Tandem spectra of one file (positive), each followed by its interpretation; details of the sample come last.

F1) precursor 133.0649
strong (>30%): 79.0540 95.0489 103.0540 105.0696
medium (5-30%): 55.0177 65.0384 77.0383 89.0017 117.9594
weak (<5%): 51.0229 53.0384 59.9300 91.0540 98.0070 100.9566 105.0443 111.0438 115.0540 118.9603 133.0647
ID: The ion is C9H9O+. It comes off at 11.4 min.
Assigned peaks: 51.0229 C4H3+ loss of C5H6O; 53.0384 C4H5+ loss of C5H4O; 55.0177 C3H3O+ loss of C6H6; 65.0384 C5H5+ loss of C4H4O; 77.0383 C6H5+ loss of C3H4O; 79.0540 C6H7+ loss of C3H2O; 95.0489 C6H7O+ loss of C3H2; 103.0540 C8H7+ loss of CH2O; 105.0696 C8H9+ loss of CO; 133.0647 C9H9O+ precursor

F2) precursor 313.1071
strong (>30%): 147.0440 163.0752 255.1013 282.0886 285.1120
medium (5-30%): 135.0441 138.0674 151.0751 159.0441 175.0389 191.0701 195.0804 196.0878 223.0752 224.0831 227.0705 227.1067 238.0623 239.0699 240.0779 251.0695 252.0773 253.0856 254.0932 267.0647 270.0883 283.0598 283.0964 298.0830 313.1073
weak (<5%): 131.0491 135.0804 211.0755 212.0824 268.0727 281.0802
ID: The ion is C18H17O5+. It comes off at 11.3 min.
Assigned peaks: 131.0491 C9H7O+; 135.0441 C8H7O2+; 135.0804 C9H11O+; 138.0674 C8H10O2+•; 147.0440 C9H7O2+; 151.0751 C9H11O2+; 159.0441 C10H7O2+; 163.0752 C10H11O2+; 175.0389 C10H7O3+; 191.0701 C11H11O3+; 195.0804 C14H11O+; 211.0755 C14H11O2+; 223.0752 C15H11O2+ loss of C3H6O3; 224.0831 C15H12O2+•; 227.0705 C14H11O3+ loss of C4H6O2; 227.1067 C15H15O2+ loss of C3H2O3; 239.0699 C15H11O3+ loss of C3H6O2; 240.0779 C15H12O3+•; 251.0695 C16H11O3+ loss of C2H6O2; 253.0856 C16H13O3+ loss of C2H4O2; 254.0932 C16H14O3+•; 255.1013 C16H15O3+ loss of C2H2O2; 267.0647 C16H11O4+ loss of C2H6O; 270.0883 C16H14O4+•; 281.0802 C17H13O4+ loss of CH4O; 282.0886 C17H14O4+•; 283.0598 C16H11O5+ loss of C2H6; 283.0964 C17H15O4+ loss of CH2O; 285.1120 C17H17O4+ loss of CO; 298.0830 C17H14O5+•; 313.1073 C18H17O5+ precursor

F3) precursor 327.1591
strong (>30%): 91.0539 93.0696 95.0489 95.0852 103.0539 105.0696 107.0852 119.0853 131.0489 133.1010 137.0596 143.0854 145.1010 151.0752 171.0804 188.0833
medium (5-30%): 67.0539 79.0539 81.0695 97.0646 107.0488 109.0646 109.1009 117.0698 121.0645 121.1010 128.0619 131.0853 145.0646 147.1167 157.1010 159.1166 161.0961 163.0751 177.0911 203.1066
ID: The ion is C20H23O4+. It comes off at 11.5 min.
Assigned peaks: 67.0539 C5H7+; 79.0539 C6H7+; 81.0695 C6H9+; 91.0539 C7H7+; 93.0696 C7H9+; 95.0489 C6H7O+; 95.0852 C7H11+; 97.0646 C6H9O+; 103.0539 C8H7+; 105.0696 C8H9+; 107.0488 C7H7O+; 107.0852 C8H11+; 109.0646 C7H9O+; 109.1009 C8H13+; 117.0698 C9H9+; 119.0853 C9H11+; 121.0645 C8H9O+; 121.1010 C9H13+; 128.0619 C10H8+•; 131.0489 C9H7O+; 131.0853 C10H11+; 133.1010 C10H13+; 137.0596 C8H9O2+; 143.0854 C11H11+; 145.0646 C10H9O+; 145.1010 C11H13+; 147.1167 C11H15+; 151.0752 C9H11O2+; 157.1010 C12H13+; 159.1166 C12H15+; 161.0961 C11H13O+; 163.0751 C10H11O2+; 171.0804 C12H11O+; 177.0911 C11H13O2+; 188.0833 C12H12O2+•; 203.1066 C13H15O2+

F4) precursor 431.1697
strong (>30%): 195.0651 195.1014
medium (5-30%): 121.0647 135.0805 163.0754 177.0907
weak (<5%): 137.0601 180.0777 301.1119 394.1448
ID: Ion formula probably C23H27O8+. It comes off at 11.2 min.
Assigned peaks: 121.0647 C8H9O+; 135.0805 C9H11O+; 137.0601 C8H9O2+; 163.0754 C10H11O2+; 177.0907 C11H13O2+; 195.0651 C10H11O4+; 195.1014 C11H15O3+

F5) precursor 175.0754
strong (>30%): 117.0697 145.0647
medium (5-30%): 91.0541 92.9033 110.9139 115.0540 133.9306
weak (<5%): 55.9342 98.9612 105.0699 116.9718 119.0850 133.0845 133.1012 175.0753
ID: The ion is C11H11O2+. It comes off at 11.3 min.
Assigned peaks: 91.0541 C7H7+ loss of C4H4O2; 115.0540 C9H7+ loss of C2H4O2; 117.0697 C9H9+ loss of C2H2O2; 119.0850 C9H11+ loss of C2O2; 145.0647 C10H9O+ loss of CH2O; 175.0753 C11H11O2+ precursor

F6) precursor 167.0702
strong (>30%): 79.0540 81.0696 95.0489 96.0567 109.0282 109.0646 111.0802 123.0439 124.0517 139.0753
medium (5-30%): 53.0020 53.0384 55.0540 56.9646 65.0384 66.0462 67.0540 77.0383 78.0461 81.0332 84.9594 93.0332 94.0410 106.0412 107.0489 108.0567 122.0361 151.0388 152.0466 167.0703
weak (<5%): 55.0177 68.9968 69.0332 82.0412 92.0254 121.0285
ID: The ion is C9H11O3+. It comes off at 11.3 min.
Assigned peaks: 53.0020 C3HO+; 53.0384 C4H5+; 55.0177 C3H3O+; 55.0540 C4H7+; 65.0384 C5H5+; 67.0540 C5H7+; 68.9968 C3HO2+ loss of C6H10O; 77.0383 C6H5+ loss of C3H6O3; 78.0461 C6H6+•; 79.0540 C6H7+ loss of C3H4O3; 81.0332 C5H5O+ loss of C4H6O2; 81.0696 C6H9+ loss of C3H2O3; 93.0332 C6H5O+ loss of C3H6O2; 94.0410 C6H6O+•; 95.0489 C6H7O+ loss of C3H4O2; 107.0489 C7H7O+ loss of C2H4O2; 109.0282 C6H5O2+ loss of C3H6O; 109.0646 C7H9O+ loss of C2H2O2; 111.0802 C7H11O+ loss of C2O2; 123.0439 C7H7O2+ loss of C2H4O; 124.0517 C7H8O2+•; 139.0753 C8H11O2+ loss of CO; 151.0388 C8H7O3+ loss of CH4; 152.0466 C8H8O3+•; 167.0703 C9H11O3+ precursor

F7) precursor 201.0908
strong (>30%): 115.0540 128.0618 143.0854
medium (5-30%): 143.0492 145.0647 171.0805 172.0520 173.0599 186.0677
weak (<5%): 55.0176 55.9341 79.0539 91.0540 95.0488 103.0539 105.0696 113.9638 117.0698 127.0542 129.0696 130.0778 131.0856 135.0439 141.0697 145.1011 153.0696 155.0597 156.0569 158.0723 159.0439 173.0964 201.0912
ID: The ion is C13H13O2+. It comes off at 11.3 min.
Assigned peaks: 115.0540 C9H7+ loss of C4H6O2; 117.0698 C9H9+ loss of C4H4O2; 128.0618 C10H8+•; 141.0697 C11H9+ loss of C2H4O2; 143.0492 C10H7O+ loss of C3H6O; 143.0854 C11H11+ loss of C2H2O2; 145.0647 C10H9O+ loss of C3H4O; 171.0805 C12H11O+ loss of CH2O; 173.0599 C11H9O2+ loss of C2H4; 173.0964 C12H13O+ loss of CO; 201.0912 C13H13O2+ precursor

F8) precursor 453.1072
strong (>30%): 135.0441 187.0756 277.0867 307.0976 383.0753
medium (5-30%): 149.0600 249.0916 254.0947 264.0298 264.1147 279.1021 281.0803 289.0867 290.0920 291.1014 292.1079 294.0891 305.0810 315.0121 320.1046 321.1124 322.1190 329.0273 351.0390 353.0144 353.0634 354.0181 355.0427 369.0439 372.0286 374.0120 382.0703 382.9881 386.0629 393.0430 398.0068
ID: No confident match or formula. It comes off at 11.2 min.

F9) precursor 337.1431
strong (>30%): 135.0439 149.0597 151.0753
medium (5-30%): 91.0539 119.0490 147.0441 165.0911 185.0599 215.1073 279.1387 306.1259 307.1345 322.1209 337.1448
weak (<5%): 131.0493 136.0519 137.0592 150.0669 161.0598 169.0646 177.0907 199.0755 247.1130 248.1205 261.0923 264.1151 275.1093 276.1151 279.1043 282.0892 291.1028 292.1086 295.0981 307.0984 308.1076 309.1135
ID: The ion is C21H21O4+. It comes off at 11.3 min.
Assigned peaks: 91.0539 C7H7+; 119.0490 C8H7O+; 135.0439 C8H7O2+; 147.0441 C9H7O2+; 149.0597 C9H9O2+; 151.0753 C9H11O2+; 165.0911 C10H13O2+; 185.0599 C12H9O2+; 337.1448 C21H21O4+ precursor

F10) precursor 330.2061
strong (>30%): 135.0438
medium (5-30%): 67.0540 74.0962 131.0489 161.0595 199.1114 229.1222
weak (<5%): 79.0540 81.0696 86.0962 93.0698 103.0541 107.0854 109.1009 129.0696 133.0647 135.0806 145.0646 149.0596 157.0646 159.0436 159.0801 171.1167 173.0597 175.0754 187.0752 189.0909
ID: The ion is C20H28NO3+. Likely class: Benzodioxoles. It comes off at 11.3 min.
Assigned peaks: 67.0540 C5H7+; 74.0962 C4H12N+; 86.0962 C5H12N+; 109.1009 C8H13+; 131.0489 C9H7O+; 135.0438 C8H7O2+; 161.0595 C10H9O2+; 187.0752 C12H11O2+; 199.1114 C14H15O+; 229.1222 C15H17O2+

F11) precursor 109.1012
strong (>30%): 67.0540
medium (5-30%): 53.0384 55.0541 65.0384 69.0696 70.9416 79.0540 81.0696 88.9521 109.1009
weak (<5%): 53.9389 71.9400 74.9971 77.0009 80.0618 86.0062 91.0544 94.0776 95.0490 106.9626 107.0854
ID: The ion is C8H13+. It comes off at 11.6 min.
Assigned peaks: 53.0384 C4H5+ loss of C4H8; 55.0541 C4H7+ loss of C4H6; 65.0384 C5H5+ loss of C3H8; 67.0540 C5H7+ loss of C3H6; 69.0696 C5H9+ loss of C3H4; 79.0540 C6H7+ loss of C2H6; 81.0696 C6H9+ loss of C2H4; 109.1009 C8H13+ precursor

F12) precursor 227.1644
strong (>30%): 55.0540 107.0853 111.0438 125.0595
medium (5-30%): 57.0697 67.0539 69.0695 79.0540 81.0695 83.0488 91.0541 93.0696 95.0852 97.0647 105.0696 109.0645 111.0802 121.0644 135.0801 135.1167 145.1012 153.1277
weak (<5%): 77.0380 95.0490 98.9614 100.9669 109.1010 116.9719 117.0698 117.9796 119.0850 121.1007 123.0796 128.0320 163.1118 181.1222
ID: Ion C13H23O3+, likely [M+H]+ of C13H22O3; structure open. It comes off at 11.4 min.
Assigned peaks: 55.0540 C4H7+; 57.0697 C4H9+; 67.0539 C5H7+; 69.0695 C5H9+; 79.0540 C6H7+; 81.0695 C6H9+; 83.0488 C5H7O+; 91.0541 C7H7+; 93.0696 C7H9+; 95.0852 C7H11+; 97.0647 C6H9O+; 105.0696 C8H9+; 107.0853 C8H11+; 109.0645 C7H9O+; 111.0438 C6H7O2+; 111.0802 C7H11O+; 121.0644 C8H9O+; 125.0595 C7H9O2+; 135.1167 C10H15+ loss of C3H8O3; 145.1012 C11H13+ loss of C2H10O3; 153.1277 C10H17O+ loss of C3H6O2; 163.1118 C11H15O+ loss of C2H8O2; 181.1222 C11H17O2+ loss of C2H6O

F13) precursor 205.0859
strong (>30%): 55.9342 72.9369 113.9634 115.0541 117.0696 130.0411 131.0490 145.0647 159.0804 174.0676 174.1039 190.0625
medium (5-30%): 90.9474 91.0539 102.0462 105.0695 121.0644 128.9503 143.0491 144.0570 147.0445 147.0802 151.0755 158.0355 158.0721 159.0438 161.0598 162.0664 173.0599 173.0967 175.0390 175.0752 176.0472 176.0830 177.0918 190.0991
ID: The ion is C12H13O3+. It comes off at 11.3 min.
Structure candidates for C12H12O3 [M+H]+, most likely first: 6,8-dimethoxynaphthalen-1-ol, COc1cc(OC)c2c(O)cccc2c1 (0.18); not listed (0.82)
Assigned peaks: 91.0539 C7H7+; 102.0462 C8H6+•; 105.0695 C8H9+; 115.0541 C9H7+ loss of C3H6O3; 117.0696 C9H9+ loss of C3H4O3; 121.0644 C8H9O+ loss of C4H4O2; 130.0411 C9H6O+•; 131.0490 C9H7O+ loss of C3H6O2; 143.0491 C10H7O+ loss of C2H6O2; 144.0570 C10H8O+•; 145.0647 C10H9O+ loss of C2H4O2; 147.0445 C9H7O2+ loss of C3H6O; 147.0802 C10H11O+ loss of C2H2O2; 151.0755 C9H11O2+ loss of C3H2O; 158.0355 C10H6O2+•; 159.0438 C10H7O2+ loss of C2H6O; 159.0804 C11H11O+ loss of CH2O2; 161.0598 C10H9O2+ loss of C2H4O; 173.0599 C11H9O2+ loss of CH4O; 174.0676 C11H10O2+•; 175.0390 C10H7O3+ loss of C2H6; 175.0752 C11H11O2+ loss of CH2O; 176.0830 C11H12O2+•; 190.0625 C11H10O3+•

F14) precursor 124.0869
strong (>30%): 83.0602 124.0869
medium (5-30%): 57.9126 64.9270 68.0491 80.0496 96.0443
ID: The ion is C6H10N3+. It comes off at 11.7 min.
Assigned peaks: 68.0491 C4H6N+ loss of C2H4N2; 80.0496 C5H6N+ loss of CH4N2; 83.0602 C4H7N2+ loss of C2H3N; 124.0869 C6H10N3+ precursor

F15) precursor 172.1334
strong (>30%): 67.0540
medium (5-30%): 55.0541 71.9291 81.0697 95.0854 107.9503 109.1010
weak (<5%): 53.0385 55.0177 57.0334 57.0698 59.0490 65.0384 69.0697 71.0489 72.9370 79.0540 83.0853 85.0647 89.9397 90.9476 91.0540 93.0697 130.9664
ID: The ion is C9H18NO2+. It comes off at 11.6 min.
Assigned peaks: 55.0541 C4H7+; 59.0490 C3H7O+; 67.0540 C5H7+; 81.0697 C6H9+ loss of C3H9NO2; 95.0854 C7H11+ loss of C2H7NO2; 109.1010 C8H13+ loss of CH5NO2

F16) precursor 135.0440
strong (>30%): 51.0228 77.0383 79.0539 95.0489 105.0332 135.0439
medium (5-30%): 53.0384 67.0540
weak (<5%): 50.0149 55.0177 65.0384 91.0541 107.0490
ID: The ion is C8H7O2+. It comes off at 11.4 min.
Assigned peaks: 51.0228 C4H3+ loss of C4H4O2; 53.0384 C4H5+ loss of C4H2O2; 77.0383 C6H5+ loss of C2H2O2; 79.0539 C6H7+ loss of C2O2; 105.0332 C7H5O+ loss of CH2O; 135.0439 C8H7O2+ precursor

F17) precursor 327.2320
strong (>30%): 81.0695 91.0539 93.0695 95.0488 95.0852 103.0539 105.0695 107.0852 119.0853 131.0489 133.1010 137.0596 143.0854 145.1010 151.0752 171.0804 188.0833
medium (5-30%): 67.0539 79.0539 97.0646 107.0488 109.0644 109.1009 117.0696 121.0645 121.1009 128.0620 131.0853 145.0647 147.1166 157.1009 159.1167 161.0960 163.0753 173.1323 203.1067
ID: Ion formula probably C22H31O2+. It comes off at 11.5 min.
Assigned peaks: 67.0539 C5H7+; 79.0539 C6H7+; 81.0695 C6H9+; 91.0539 C7H7+; 93.0695 C7H9+; 95.0488 C6H7O+; 95.0852 C7H11+; 97.0646 C6H9O+; 103.0539 C8H7+; 105.0695 C8H9+; 107.0488 C7H7O+; 107.0852 C8H11+; 109.0644 C7H9O+; 109.1009 C8H13+; 117.0696 C9H9+; 119.0853 C9H11+; 121.0645 C8H9O+; 121.1009 C9H13+; 128.0620 C10H8+•; 131.0489 C9H7O+; 131.0853 C10H11+; 133.1010 C10H13+; 137.0596 C8H9O2+; 143.0854 C11H11+; 145.0647 C10H9O+; 145.1010 C11H13+; 147.1166 C11H15+; 151.0752 C9H11O2+; 157.1009 C12H13+; 159.1167 C12H15+; 161.0960 C11H13O+; 163.0753 C10H11O2+; 171.0804 C12H11O+; 173.1323 C13H17+; 188.0833 C12H12O2+•; 203.1067 C13H15O2+

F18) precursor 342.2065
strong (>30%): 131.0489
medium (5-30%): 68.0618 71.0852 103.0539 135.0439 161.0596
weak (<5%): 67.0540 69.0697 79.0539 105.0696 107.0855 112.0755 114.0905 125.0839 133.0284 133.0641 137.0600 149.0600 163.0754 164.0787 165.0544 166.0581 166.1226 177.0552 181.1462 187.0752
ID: The ion is C21H28NO3+. Likely class: Benzodioxoles. It comes off at 11.6 min.
Assigned peaks: 71.0852 C5H11+; 103.0539 C8H7+; 131.0489 C9H7O+; 135.0439 C8H7O2+; 161.0596 C10H9O2+; 163.0754 C10H11O2+

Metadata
Organism or sample type: Piper
MS platform: Orbitrap ID-X
Preparation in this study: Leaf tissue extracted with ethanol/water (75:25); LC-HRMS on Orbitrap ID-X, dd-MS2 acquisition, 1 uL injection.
Material: leaf
Extract: ethanol/water 75:25
Method: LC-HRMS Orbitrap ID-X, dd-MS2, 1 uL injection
Title: Piper Plants LC-HRMS Screening
